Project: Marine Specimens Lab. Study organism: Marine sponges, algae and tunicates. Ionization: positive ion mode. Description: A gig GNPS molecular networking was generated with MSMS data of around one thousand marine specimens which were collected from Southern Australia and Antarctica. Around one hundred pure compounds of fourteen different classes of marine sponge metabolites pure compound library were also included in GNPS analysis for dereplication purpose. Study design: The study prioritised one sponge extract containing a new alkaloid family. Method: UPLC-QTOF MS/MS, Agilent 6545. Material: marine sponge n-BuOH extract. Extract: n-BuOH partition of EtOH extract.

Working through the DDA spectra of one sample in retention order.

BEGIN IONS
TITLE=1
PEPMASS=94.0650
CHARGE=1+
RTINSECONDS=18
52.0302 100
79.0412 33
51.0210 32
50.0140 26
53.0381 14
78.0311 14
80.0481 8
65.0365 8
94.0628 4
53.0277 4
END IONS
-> Ion formula C6H8N+; adduct and structure open. Likely class: Pyridines and derivatives. Possibly formed in the source. Confidence 1.00.

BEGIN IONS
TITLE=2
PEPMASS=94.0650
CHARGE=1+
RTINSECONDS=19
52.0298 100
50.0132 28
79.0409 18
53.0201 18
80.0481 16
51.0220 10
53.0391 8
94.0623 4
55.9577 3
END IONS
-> Fragments: 80.0481 C5H6N+, 53.0391 C4H5+, 51.0220 C4H3+. Ion formula C6H8N+; adduct and structure open. Likely class: Pyridines and derivatives. Possibly formed in the source. Confidence 1.00.

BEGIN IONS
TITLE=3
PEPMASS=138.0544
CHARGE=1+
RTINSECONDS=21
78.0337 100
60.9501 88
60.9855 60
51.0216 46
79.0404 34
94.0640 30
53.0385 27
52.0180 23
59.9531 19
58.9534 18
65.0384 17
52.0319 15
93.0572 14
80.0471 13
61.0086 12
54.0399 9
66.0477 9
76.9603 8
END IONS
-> Ion formula C7H8NO2+; adduct and structure open. Likely class: Pyridines and derivatives. Confidence 1.00.

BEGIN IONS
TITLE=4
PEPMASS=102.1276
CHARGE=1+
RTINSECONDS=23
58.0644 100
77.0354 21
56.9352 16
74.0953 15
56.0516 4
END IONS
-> Peaks explained: 74.0953 C4H12N+, 58.0644 C3H8N+. Likely formula C6H15N ([M+H]+, ion C6H16N+). Likely class: Organonitrogen compounds. Confidence 0.98.
Structure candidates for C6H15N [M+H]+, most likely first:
Triethylamine, CCN(CC)CC 38%
hexylamine, CCCCCCN 10%
N,N-dimethylbutylamine, CCCCN(C)C 8%
other 44%

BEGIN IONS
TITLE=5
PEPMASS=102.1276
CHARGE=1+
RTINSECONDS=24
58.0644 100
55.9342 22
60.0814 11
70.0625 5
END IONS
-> Likely formula C6H15N ([M+H]+, ion C6H16N+). Likely class: Organonitrogen compounds. Confidence 0.98.
Structure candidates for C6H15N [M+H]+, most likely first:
1,3-Dimethylbutylamine, CC(C)CC(C)N 30%
Dipropylamine, CCCNCCC 11%
4-methylpentan-1-amine, CC(C)CCCN 10%
N,N-dimethylbutylamine, CCCCN(C)C 8%
hexylamine, CCCCCCN 7%
other 34%

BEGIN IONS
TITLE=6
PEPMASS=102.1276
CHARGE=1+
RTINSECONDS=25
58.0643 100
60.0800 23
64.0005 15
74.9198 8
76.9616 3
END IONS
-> Likely formula C6H15N ([M+H]+, ion C6H16N+). Likely class: Organonitrogen compounds. Confidence 0.99.
Structure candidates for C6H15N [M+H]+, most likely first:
1,3-Dimethylbutylamine, CC(C)CC(C)N 30%
4-methylpentan-1-amine, CC(C)CCCN 11%
Dipropylamine, CCCNCCC 10%
N,N-dimethylbutylamine, CCCCN(C)C 8%
hexylamine, CCCCCCN 6%
other 35%

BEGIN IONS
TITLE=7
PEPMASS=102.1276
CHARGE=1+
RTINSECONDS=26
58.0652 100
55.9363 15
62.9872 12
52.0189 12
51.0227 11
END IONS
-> Likely formula C6H15N ([M+H]+, ion C6H16N+). Likely class: Organonitrogen compounds. Confidence 0.99.
Structure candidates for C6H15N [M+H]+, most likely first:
Triethylamine, CCN(CC)CC 32%
Dipropylamine, CCCNCCC 8%
1,3-Dimethylbutylamine, CC(C)CC(C)N 6%
other 54%

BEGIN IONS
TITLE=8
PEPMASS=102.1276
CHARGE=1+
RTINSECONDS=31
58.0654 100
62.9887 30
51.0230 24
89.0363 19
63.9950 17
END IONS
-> Likely formula C6H15N ([M+H]+, ion C6H16N+). Likely class: Organonitrogen compounds. Confidence 0.95.
Structure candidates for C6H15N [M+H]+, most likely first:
Triethylamine, CCN(CC)CC 30%
1,3-Dimethylbutylamine, CC(C)CC(C)N 10%
N,N-dimethylbutylamine, CCCCN(C)C 8%
other 52%

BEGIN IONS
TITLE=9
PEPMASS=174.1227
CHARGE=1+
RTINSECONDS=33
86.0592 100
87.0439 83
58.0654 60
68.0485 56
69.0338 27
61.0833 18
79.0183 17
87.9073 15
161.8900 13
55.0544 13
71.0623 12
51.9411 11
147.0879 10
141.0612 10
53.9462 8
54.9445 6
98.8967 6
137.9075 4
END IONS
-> Likely formula C7H15N3O2 ([M+H]+, ion C7H16N3O2+). Confidence 0.91.

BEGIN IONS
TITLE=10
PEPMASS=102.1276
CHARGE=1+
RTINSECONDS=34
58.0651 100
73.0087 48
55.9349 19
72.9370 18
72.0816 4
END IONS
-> Likely formula C6H15N ([M+H]+, ion C6H16N+). Likely class: Organonitrogen compounds. Confidence 0.97.
Structure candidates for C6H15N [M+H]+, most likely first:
Triethylamine, CCN(CC)CC 38%
N,N-dimethylbutylamine, CCCCN(C)C 14%
hexylamine, CCCCCCN 8%
other 40%

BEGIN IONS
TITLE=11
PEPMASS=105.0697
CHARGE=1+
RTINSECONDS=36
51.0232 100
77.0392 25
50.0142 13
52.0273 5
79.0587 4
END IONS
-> Fragment formulas: 77.0392 C6H5+, 51.0232 C4H3+. Ion formula C8H9+; adduct and structure open. Confidence 1.00.

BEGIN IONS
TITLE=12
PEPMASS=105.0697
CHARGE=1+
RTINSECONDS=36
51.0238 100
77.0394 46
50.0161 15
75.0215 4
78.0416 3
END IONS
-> Fragments: 77.0394 C6H5+, 51.0238 C4H3+. Ion formula C8H9+; adduct and structure open. Confidence 1.00.

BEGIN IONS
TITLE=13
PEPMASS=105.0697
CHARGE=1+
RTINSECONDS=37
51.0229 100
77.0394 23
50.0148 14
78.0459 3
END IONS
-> Ion formula C8H9+; adduct and structure open. Confidence 1.00.

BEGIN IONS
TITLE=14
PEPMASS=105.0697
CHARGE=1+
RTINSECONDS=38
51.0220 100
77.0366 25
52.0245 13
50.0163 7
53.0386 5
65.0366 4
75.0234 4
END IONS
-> Ion formula C8H9+; adduct and structure open. Confidence 1.00.

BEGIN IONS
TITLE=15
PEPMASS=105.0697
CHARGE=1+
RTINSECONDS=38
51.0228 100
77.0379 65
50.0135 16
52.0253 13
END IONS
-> Ion formula C8H9+; adduct and structure open. Confidence 1.00.

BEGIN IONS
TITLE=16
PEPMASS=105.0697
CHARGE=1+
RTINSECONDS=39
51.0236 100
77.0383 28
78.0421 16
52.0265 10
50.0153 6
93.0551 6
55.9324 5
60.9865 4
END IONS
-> Fragments: 77.0383 C6H5+, 51.0236 C4H3+. Ion formula C8H9+; adduct and structure open. Confidence 1.00.

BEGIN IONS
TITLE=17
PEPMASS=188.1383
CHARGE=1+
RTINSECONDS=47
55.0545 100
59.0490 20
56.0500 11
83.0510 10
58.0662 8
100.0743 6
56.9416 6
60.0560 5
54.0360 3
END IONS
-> Likely formula C8H17N3O2 ([M+H]+, ion C8H18N3O2+). Confidence 0.97.
Structure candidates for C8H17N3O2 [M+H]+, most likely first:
5-[[amino(ethylamino)methylidene]amino]pentanoic acid, CCNC(N)=NCCCCC(=O)O 10%
other 90%

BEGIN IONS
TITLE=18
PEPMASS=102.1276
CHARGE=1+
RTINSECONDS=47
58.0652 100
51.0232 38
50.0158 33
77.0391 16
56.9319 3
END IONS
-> Likely formula C6H15N ([M+H]+, ion C6H16N+). Likely class: Organonitrogen compounds. Confidence 0.95.
Structure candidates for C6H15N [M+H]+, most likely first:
Triethylamine, CCN(CC)CC 30%
1,3-Dimethylbutylamine, CC(C)CC(C)N 10%
N,N-dimethylbutylamine, CCCCN(C)C 7%
other 53%

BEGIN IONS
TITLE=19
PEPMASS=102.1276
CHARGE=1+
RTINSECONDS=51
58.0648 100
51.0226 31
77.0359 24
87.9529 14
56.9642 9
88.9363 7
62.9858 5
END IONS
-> Likely formula C6H15N ([M+H]+, ion C6H16N+). Likely class: Organonitrogen compounds. Confidence 0.90.
Structure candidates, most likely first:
Triethylamine, CCN(CC)CC as [M+H]+ 40%
trimethyl(propyl)azanium, CCC[N+](C)(C)C as [M]+ 22%
N,N-dimethylbutylamine, CCCCN(C)C as [M+H]+ 5%
diethyl(dimethyl)azanium, CC[N+](C)(C)CC as [M]+ 4%
other 29%

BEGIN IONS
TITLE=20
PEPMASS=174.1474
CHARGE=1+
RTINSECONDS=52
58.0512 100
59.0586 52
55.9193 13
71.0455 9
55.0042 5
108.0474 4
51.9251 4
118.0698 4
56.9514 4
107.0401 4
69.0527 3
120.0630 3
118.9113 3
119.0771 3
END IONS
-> No annotation.

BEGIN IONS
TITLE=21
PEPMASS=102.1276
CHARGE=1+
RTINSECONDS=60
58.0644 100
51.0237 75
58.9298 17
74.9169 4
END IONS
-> Likely formula C6H15N ([M+H]+, ion C6H16N+). Likely class: Organonitrogen compounds. Confidence 0.97.
Structure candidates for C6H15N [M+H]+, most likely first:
Triethylamine, CCN(CC)CC 38%
1,3-Dimethylbutylamine, CC(C)CC(C)N 10%
Dipropylamine, CCCNCCC 7%
N,N-dimethylbutylamine, CCCCN(C)C 7%
other 38%

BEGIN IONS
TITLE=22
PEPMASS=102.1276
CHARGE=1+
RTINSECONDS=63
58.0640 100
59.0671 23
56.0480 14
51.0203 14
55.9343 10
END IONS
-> Likely formula C6H15N ([M+H]+, ion C6H16N+). Likely class: Organonitrogen compounds. Confidence 0.96.
Structure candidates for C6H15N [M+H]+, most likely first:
Triethylamine, CCN(CC)CC 30%
1,3-Dimethylbutylamine, CC(C)CC(C)N 10%
Dipropylamine, CCCNCCC 9%
N,N-dimethylbutylamine, CCCCN(C)C 9%
other 42%

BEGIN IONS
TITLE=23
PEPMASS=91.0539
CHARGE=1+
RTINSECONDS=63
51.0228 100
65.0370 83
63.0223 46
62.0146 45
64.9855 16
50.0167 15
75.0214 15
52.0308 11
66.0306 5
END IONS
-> Ion formula C7H7+; adduct and structure open. Confidence 0.90.

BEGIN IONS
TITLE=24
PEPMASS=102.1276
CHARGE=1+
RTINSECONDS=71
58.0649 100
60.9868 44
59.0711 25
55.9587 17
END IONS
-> Likely formula C6H15N ([M+H]+, ion C6H16N+). Likely class: Organonitrogen compounds. Confidence 0.97.
Structure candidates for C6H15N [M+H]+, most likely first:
Triethylamine, CCN(CC)CC 30%
hexylamine, CCCCCCN 10%
Dipropylamine, CCCNCCC 9%
N,N-dimethylbutylamine, CCCCN(C)C 9%
other 42%

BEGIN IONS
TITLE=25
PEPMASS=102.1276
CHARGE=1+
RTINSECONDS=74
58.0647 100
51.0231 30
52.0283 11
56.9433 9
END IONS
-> Likely formula C6H15N ([M+H]+, ion C6H16N+). Likely class: Organonitrogen compounds. Confidence 0.97.
Structure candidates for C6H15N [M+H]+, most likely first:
Triethylamine, CCN(CC)CC 38%
1,3-Dimethylbutylamine, CC(C)CC(C)N 11%
Dipropylamine, CCCNCCC 10%
other 41%

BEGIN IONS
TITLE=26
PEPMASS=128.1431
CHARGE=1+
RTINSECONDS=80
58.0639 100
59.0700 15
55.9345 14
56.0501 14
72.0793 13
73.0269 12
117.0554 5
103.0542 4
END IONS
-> Peaks explained: 72.0793 C4H10N+, 58.0639 C3H8N+, 56.0501 C3H6N+. Likely formula C8H17N ([M+H]+, ion C8H18N+). Confidence 0.93.

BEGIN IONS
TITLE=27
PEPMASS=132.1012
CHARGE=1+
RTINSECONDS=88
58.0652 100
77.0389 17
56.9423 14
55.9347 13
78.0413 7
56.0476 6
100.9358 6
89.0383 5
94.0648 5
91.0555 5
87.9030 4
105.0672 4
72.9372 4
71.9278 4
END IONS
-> Ion formula C6H14NO2+; adduct and structure open. Likely class: Carboxylic acids and derivatives. Confidence 1.00.

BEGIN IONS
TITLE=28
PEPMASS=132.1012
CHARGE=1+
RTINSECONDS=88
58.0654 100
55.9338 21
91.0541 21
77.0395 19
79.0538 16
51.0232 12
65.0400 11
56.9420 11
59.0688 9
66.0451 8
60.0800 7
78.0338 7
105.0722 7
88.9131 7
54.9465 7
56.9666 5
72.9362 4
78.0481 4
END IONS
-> Assigned ions: 79.0538 C6H7+, 65.0400 C5H5+, 60.0800 C3H10N+, 58.0654 C3H8N+, 51.0232 C4H3+. Ion formula C6H14NO2+; adduct and structure open. Likely class: Carboxylic acids and derivatives. Confidence 1.00.

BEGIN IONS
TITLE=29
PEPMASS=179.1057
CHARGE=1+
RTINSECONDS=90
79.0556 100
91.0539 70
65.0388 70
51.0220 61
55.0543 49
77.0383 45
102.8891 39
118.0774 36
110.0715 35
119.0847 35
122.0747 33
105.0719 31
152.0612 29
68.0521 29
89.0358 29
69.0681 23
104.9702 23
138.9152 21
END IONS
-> Peaks explained: 91.0539 C7H7+, 79.0556 C6H7+, 77.0383 C6H5+, 65.0388 C5H5+, 55.0543 C4H7+, 51.0220 C4H3+. Likely formula C11H14O2 ([M+H]+, ion C11H15O2+). Confidence 0.92.
